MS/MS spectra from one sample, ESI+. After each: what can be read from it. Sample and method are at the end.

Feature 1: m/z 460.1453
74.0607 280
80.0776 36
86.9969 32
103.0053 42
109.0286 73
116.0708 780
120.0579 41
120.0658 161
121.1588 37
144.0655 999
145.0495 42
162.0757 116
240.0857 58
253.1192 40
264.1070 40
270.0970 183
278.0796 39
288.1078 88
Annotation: Ion formula C19H26NO12+; adduct and structure open. Confidence 0.96. Eluted at 211 s.
Annotated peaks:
- 74.0607: C3H8NO+
- 109.0286: C6H5O2+
- 116.0708: C5H10NO2+
- 120.0658: C4H10NO3+
- 144.0655: C6H10NO3+
- 145.0495: C6H9O4+
- 162.0757: C6H12NO4+
- 240.0857: C11H14NO5+
- 270.0970: C12H16NO6+
- 288.1078: C12H18NO7+

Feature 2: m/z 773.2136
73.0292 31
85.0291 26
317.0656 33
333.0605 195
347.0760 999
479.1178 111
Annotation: C33H41O21+; most likely C33H40O21 as [M+H]+. No structure assigned. Likely class: Flavonoids. Confidence 0.96. Eluted at 216 s.
Annotated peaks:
- 333.0605: C16H13O8+
- 347.0760: C17H15O8+
- 479.1178: C22H23O12+

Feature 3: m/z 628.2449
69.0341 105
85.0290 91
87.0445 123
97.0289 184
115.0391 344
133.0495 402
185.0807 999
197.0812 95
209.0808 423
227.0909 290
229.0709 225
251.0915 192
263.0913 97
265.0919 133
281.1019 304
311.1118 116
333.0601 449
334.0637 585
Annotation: Ion formula C25H42NO17+; adduct and structure open. Likely class: Organooxygen compounds. Confidence 1.00. Eluted at 219 s.
Annotated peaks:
- 69.0341: C4H5O+
- 85.0290: C4H5O2+
- 87.0445: C4H7O2+
- 97.0289: C5H5O2+
- 115.0391: C5H7O3+
- 133.0495: C5H9O4+
- 185.0807: C9H13O4+
- 197.0812: C10H13O4+
- 209.0808: C11H13O4+
- 227.0909: C11H15O5+
- 229.0709: C10H13O6+
- 251.0915: C13H15O5+
- 263.0913: C14H15O5+
- 265.0919: C10H17O8+
- 281.1019: C14H17O6+
- 311.1118: C15H19O7+
- 333.0601: C16H13O8+
- 334.0637: C8H16NO13+

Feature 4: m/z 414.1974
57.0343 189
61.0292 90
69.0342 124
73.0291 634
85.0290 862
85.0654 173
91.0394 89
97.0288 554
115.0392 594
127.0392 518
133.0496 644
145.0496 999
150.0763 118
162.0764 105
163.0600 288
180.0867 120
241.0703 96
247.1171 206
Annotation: C16H32NO11+; most likely C16H28O11 as [M+NH4]+. No structure assigned. Likely class: Fatty Acyls. Confidence 1.00. Eluted at 221 s.
Possible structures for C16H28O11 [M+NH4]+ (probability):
- CC(C)CC(=O)OC1OC(COC2OCC(O)C(O)C2O)C(O)C(O)C1O (in silico): 0.13
- CCC(C)C(=O)OC1OC(COC2OCC(O)C(O)C2O)C(O)C(O)C1O: 0.06
- not listed: 0.81
Annotated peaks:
- 57.0343: C3H5O+
- 61.0292: C2H5O2+
- 69.0342: C4H5O+
- 73.0291: C3H5O2+
- 85.0290: C4H5O2+
- 85.0654: C5H9O+
- 91.0394: C3H7O3+
- 97.0288: C5H5O2+
- 115.0392: C5H7O3+
- 127.0392: C6H7O3+
- 133.0496: C5H9O4+
- 145.0496: C6H9O4+
- 150.0763: C5H12NO4+
- 162.0764: C6H12NO4+
- 163.0600: C6H11O5+
- 180.0867: C6H14NO5+
- 247.1171: C11H19O6+

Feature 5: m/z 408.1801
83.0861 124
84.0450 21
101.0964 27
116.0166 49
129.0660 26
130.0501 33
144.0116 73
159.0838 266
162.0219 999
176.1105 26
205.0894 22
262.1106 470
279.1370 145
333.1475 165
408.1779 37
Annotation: C16H30N3O7S+; most likely C16H29N3O7S as [M+H]+. No structure assigned. Likely class: Carboxylic acids and derivatives. Confidence 1.00. Eluted at 223 s.
Possible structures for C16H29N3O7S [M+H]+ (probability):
- CCCC(CCO)SCC(NC(=O)CCC(N)C(=O)O)C(=O)NCC(=O)O: 0.30
- not listed: 0.70
Annotated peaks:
- 83.0861: C6H11+
- 116.0166: C4H6NOS+
- 144.0116: C5H6NO2S+
- 159.0838: C8H15OS+
- 162.0219: C5H8NO3S+
- 262.1106: C11H20NO4S+
- 279.1370: C11H23N2O4S+
- 333.1475: C14H25N2O5S+
- 408.1779: precursor

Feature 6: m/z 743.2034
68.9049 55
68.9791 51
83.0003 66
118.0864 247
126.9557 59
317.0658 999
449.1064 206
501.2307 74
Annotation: Ion formula C32H39O20+; adduct and structure open. Likely class: Flavonoids. Confidence 0.91. Eluted at 226 s.
Annotated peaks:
- 317.0658: C16H13O7+
- 449.1064: C21H21O11+

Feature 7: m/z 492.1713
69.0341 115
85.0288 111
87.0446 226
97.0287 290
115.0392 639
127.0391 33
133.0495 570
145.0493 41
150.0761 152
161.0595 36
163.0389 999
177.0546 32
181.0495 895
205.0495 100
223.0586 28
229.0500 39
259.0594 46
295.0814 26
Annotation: Level 3: related to the [M+NH4]+ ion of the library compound, O=C(O)CCc1cc2ccoc2cc1OC1OC(COC2OCC(O)(CO)C2O)C(O)C(O)C1O, with -C2H2 (-26.0157 Da). Likely C20H26O13, observed as [M+NH4]+. The scaffold is a hypothesis. Eluted at 227 s.
Annotated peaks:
- 69.0341: C4H5O+
- 85.0288: C4H5O2+
- 87.0446: C4H7O2+
- 97.0287: C5H5O2+
- 115.0392: C5H7O3+
- 127.0391: C6H7O3+
- 133.0495: C5H9O4+
- 145.0493: C6H9O4+
- 150.0761: C5H12NO4+
- 161.0595: C10H9O2+
- 163.0389: C9H7O3+
- 177.0546: C10H9O3+
- 181.0495: C9H9O4+
- 205.0495: C11H9O4+
- 229.0500: C13H9O4+
- 259.0594: C14H11O5+
- 295.0814: C14H15O7+

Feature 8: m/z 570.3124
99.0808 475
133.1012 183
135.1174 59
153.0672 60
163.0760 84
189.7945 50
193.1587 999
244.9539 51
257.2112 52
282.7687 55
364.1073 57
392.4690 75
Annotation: C25H48NO13+; most likely C25H44O13 as [M+NH4]+. No structure assigned. Confidence 0.96. Eluted at 229 s.
Annotated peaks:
- 99.0808: C6H11O+
- 133.1012: C10H13+
- 135.1174: C10H15+
- 163.0760: C10H11O2+
- 193.1587: C13H21O+
- 257.2112: C15H29O3+
- 364.1073: C10H22NO13+

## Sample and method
Species: Atriplex canescens
Instrument: Orbitrap Fusion
Sample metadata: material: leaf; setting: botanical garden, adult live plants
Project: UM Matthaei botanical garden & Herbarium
Tags: Plant peptides
MassIVE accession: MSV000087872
